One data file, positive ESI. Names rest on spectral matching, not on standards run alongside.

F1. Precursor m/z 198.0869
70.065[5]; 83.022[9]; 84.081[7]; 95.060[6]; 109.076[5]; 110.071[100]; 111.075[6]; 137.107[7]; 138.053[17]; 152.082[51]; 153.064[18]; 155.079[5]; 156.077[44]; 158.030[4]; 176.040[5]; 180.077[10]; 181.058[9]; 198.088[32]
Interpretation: [M+H]+ of C8H11N3O3. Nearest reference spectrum N-Acetylhistidine, C(=O)(O)C(Cc1c[nH]cn1)NC(C)=O; the fit is partial, so an isomer is as likely. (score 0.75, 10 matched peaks). Elutes at 0.3 min.
Annotated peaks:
  95.060 = C5H7N2+
  110.071 = C5H8N3+ (loss of C3H4O3)
  152.082 = C7H10N3O+ (loss of CH2O2)
  156.077 = C6H10N3O2+ (loss of C2H2O)
  180.077 = C8H10N3O2+ (loss of H2O)
  198.088 = precursor

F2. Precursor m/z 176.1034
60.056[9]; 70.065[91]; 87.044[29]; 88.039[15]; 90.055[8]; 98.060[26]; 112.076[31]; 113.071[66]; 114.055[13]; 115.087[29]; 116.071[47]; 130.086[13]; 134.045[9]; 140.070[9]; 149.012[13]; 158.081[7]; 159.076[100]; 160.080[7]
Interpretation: [M+H]+ of C6H13N3O3. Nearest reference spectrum Citrulline, C(CCNC(N)=O)C(N)C(=O)O; the fit is partial, so an isomer is as likely. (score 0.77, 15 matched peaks). Elutes at 0.3 min.
Annotated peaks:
  70.065 = C4H8N+
  113.071 = C5H9N2O+ (loss of CH5NO2)
  114.055 = C5H8NO2+ (loss of CH6N2O)
  115.087 = C5H11N2O+ (loss of CH3NO2)
  116.071 = C5H10NO2+ (loss of CH4N2O)
  159.076 = C6H11N2O3+ (loss of NH3)

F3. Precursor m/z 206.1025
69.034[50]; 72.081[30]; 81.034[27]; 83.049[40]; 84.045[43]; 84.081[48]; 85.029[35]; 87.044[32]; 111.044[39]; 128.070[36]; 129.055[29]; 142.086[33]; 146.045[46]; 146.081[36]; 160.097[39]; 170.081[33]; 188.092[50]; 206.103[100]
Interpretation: Likely formula C8H15NO5 ([M+H]+, ion C8H16NO5+). Elutes at 0.3 min.
Annotated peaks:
  69.034 = C4H5O+
  72.081 = C4H10N+
  81.034 = C5H5O+
  83.049 = C5H7O+
  84.045 = C4H6NO+
  84.081 = C5H10N+
  85.029 = C4H5O2+
  87.044 = C4H7O2+
  111.044 = C6H7O2+ (loss of C2H9NO3)
  128.070 = C6H10NO2+ (loss of C2H6O3)
  129.055 = C6H9O3+ (loss of C2H7NO2)
  142.086 = C7H12NO2+ (loss of CH2O2 + H2O)
  146.045 = C5H8NO4+ (loss of C3H8O)
  146.081 = C6H12NO3+ (loss of C2H4O2)
  160.097 = C7H14NO3+ (loss of CH2O2)
  170.081 = C8H12NO3+ (loss of 2 H2O)
  188.092 = C8H14NO4+ (loss of H2O)
  206.103 = precursor

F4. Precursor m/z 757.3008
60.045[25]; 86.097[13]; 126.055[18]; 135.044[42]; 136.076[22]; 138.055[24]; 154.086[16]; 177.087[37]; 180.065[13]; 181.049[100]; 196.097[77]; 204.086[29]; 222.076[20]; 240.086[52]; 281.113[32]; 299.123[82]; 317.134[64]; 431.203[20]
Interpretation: C29H49N4O19+ fits the precursor and fragments; [M+H]+ of C29H48N4O19. Structure not assigned. Elutes at 0.4 min.
Annotated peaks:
  60.045 = C2H6NO+
  86.097 = C5H12N+
  126.055 = C6H8NO2+
  135.044 = C8H7O2+
  136.076 = C8H10NO+
  138.055 = C7H8NO2+
  154.086 = C8H12NO2+
  177.087 = C6H13N2O4+
  180.065 = C9H10NO3+
  181.049 = C9H9O4+
  196.097 = C10H14NO3+
  204.086 = C8H14NO5+
  222.076 = C11H12NO4+
  240.086 = C11H14NO5+
  281.113 = C13H17N2O5+
  299.123 = C13H19N2O6+
  431.203 = C19H31N2O9+

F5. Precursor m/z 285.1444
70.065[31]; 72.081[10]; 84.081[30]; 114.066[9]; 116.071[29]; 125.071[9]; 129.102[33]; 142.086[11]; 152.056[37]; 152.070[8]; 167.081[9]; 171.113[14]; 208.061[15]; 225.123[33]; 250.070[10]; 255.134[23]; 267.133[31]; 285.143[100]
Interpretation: Likely formula C13H20N2O5 ([M+H]+, ion C13H21N2O5+). Elutes at 0.4 min.
Annotated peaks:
  70.065 = C4H8N+
  72.081 = C4H10N+
  84.081 = C5H10N+
  116.071 = C5H10NO2+
  125.071 = C6H9N2O+
  129.102 = C6H13N2O+
  142.086 = C7H12NO2+
  152.056 = C4H10NO5+
  152.070 = C8H10NO2+
  167.081 = C8H11N2O2+
  171.113 = C8H15N2O2+
  208.061 = C10H10NO4+ (loss of C3H11NO)
  225.123 = C11H17N2O3+ (loss of C2H4O2)
  255.134 = C12H19N2O4+ (loss of CH2O)
  267.133 = C13H19N2O4+ (loss of H2O)
  285.143 = precursor

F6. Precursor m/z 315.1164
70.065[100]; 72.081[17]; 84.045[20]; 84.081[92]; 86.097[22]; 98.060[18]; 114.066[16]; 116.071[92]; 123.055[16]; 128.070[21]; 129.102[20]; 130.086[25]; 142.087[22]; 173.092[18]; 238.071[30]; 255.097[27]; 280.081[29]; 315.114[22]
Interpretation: Composition C11H20N2NaO7+; not identified further. Another ion of the same compound would help confirm this. Elutes at 0.5 min.
Annotated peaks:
  70.065 = C4H8N+
  72.081 = C4H10N+
  84.045 = C4H6NO+
  84.081 = C5H10N+
  86.097 = C5H12N+
  98.060 = C5H8NO+
  116.071 = C5H10NO2+
  123.055 = C6H7N2O+
  128.070 = C6H10NO2+
  129.102 = C6H13N2O+
  130.086 = C6H12NO2+
  142.087 = C7H12NO2+
  173.092 = C7H13N2O3+
  238.071 = C11H12NO5+ (loss of H8NNaO2)
  255.097 = C11H15N2O5+ (loss of H5NaO2)
  315.114 = precursor

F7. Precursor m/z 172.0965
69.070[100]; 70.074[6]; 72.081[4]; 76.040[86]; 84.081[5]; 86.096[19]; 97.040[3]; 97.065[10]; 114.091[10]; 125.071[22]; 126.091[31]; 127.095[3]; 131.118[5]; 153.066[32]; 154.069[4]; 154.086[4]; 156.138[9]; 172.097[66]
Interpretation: Composition C8H14NO3+; not identified further. Elutes at 0.5 min.
Annotated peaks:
  69.070 = C5H9+
  76.040 = C2H6NO2+ (loss of C6H8O)
  84.081 = C5H10N+ (loss of C3H4O3)
  86.096 = C5H12N+ (loss of C3H2O3)
  97.065 = C6H9O+ (loss of C2H5NO2)
  114.091 = C6H12NO+ (loss of C2H2O2)
  126.091 = C7H12NO+ (loss of CH2O2)
  172.097 = precursor

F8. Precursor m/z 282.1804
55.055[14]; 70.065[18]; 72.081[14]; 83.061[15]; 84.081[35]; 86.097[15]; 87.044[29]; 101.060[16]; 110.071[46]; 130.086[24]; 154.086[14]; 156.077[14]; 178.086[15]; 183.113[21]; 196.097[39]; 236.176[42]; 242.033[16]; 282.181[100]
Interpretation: Likely formula C14H23N3O3 ([M+H]+, ion C14H24N3O3+). Elutes at 0.8 min.
Possible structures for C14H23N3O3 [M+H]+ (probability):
  His-C8:0, CCCCCCCC(=O)NC(Cc1ncc[nH]1)C(=O)O (0.15)
  3-(1H-imidazol-5-yl)-2-(octanoylamino)propanoic acid, CCCCCCCC(=O)NC(Cc1cnc[nH]1)C(=O)O (0.05)
  not listed (0.80)
Annotated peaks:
  55.055 = C4H7+
  70.065 = C4H8N+
  72.081 = C4H10N+
  83.061 = C4H7N2+
  84.081 = C5H10N+
  86.097 = C5H12N+
  87.044 = C4H7O2+
  101.060 = C5H9O2+
  110.071 = C5H8N3+
  130.086 = C6H12NO2+
  154.086 = C8H12NO2+
  156.077 = C6H10N3O2+
  178.086 = C10H12NO2+
  183.113 = C9H15N2O2+ (loss of C5H9NO)
  196.097 = C10H14NO3+ (loss of C4H10N2)
  236.176 = C13H22N3O+ (loss of CH2O2)
  282.181 = precursor

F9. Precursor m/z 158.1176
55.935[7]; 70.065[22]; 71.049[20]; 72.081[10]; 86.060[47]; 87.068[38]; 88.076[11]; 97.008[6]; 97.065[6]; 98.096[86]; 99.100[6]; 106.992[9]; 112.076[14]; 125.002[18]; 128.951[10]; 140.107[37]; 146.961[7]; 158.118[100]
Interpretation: Likely formula C8H15NO2 ([M+H]+, ion C8H16NO2+). Elutes at 0.8 min.
Annotated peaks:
  70.065 = C4H8N+ (loss of C4H8O2)
  71.049 = C4H7O+ (loss of C4H9NO)
  72.081 = C4H10N+ (loss of C4H6O2)
  86.060 = C4H8NO+ (loss of C4H8O)
  88.076 = C4H10NO+ (loss of C4H6O)
  97.065 = C6H9O+ (loss of C2H7NO)
  98.096 = C6H12N+ (loss of C2H4O2)
  112.076 = C6H10NO+ (loss of C2H6O)
  140.107 = C8H14NO+ (loss of H2O)
  158.118 = precursor

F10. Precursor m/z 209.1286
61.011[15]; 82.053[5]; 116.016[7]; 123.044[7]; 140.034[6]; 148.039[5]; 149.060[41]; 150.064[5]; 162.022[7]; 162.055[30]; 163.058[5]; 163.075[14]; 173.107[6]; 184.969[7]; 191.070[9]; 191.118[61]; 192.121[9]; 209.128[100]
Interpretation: Composition C11H17N2O2+; not identified further. Elutes at 1.2 min.
Annotated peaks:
  123.044 = C7H7O2+ (loss of C4H10N2)
  149.060 = C9H9O2+ (loss of C2H8N2)
  163.075 = C10H11O2+ (loss of CH6N2)
  173.107 = C11H13N2+ (loss of 2 H2O)
  191.118 = C11H15N2O+ (loss of H2O)
  209.128 = precursor

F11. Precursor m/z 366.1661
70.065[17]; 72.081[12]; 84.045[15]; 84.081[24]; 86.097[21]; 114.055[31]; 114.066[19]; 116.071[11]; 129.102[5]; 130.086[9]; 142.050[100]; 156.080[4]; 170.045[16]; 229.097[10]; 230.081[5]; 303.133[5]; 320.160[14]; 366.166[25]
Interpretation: Ion formula probably C17H24N3O6+. Elutes at 1.3 min.
Annotated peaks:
  70.065 = C4H8N+
  72.081 = C4H10N+
  84.045 = C4H6NO+
  84.081 = C5H10N+
  86.097 = C5H12N+
  114.055 = C5H8NO2+
  114.066 = C4H8N3O+
  116.071 = C5H10NO2+
  129.102 = C6H13N2O+
  130.086 = C6H12NO2+
  142.050 = C6H8NO3+
  170.045 = C7H8NO4+
  229.097 = C13H13N2O2+
  230.081 = C13H12NO3+
  303.133 = C16H19N2O4+ (loss of CH5NO2)
  320.160 = C16H22N3O4+ (loss of CH2O2)
  366.166 = precursor

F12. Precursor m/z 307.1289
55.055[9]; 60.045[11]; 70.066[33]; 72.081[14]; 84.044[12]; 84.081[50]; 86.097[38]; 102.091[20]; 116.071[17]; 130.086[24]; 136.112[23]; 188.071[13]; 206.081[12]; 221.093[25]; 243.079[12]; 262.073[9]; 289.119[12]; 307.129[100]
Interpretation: Likely formula C15H18N2O5 ([M+H]+, ion C15H19N2O5+). Class: Carboxylic acids and derivatives. Elutes at 1.4 min.
Possible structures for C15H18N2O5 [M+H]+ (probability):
  CC(O)C(NC(Cc1c[nH]c2ccccc12)C(=O)O)C(=O)O (0.37)
  not listed (0.63)
Annotated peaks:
  55.055 = C4H7+
  60.045 = C2H6NO+
  70.066 = C4H8N+
  72.081 = C4H10N+
  84.044 = C4H6NO+
  84.081 = C5H10N+
  86.097 = C5H12N+
  102.091 = C5H12NO+
  116.071 = C5H10NO2+
  130.086 = C6H12NO2+
  136.112 = C9H14N+
  188.071 = C11H10NO2+
  206.081 = C11H12NO3+
  221.093 = C11H13N2O3+ (loss of C4H6O2)
  289.119 = C15H17N2O4+ (loss of H2O)
  307.129 = precursor

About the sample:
Species: Mus musculus
Mass spectrometer: Q Exactive
Study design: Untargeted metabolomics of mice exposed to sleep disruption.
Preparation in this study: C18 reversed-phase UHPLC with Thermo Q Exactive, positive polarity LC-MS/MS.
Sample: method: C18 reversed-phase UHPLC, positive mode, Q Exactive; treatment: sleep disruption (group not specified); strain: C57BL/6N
Title: ONR MouseStudy
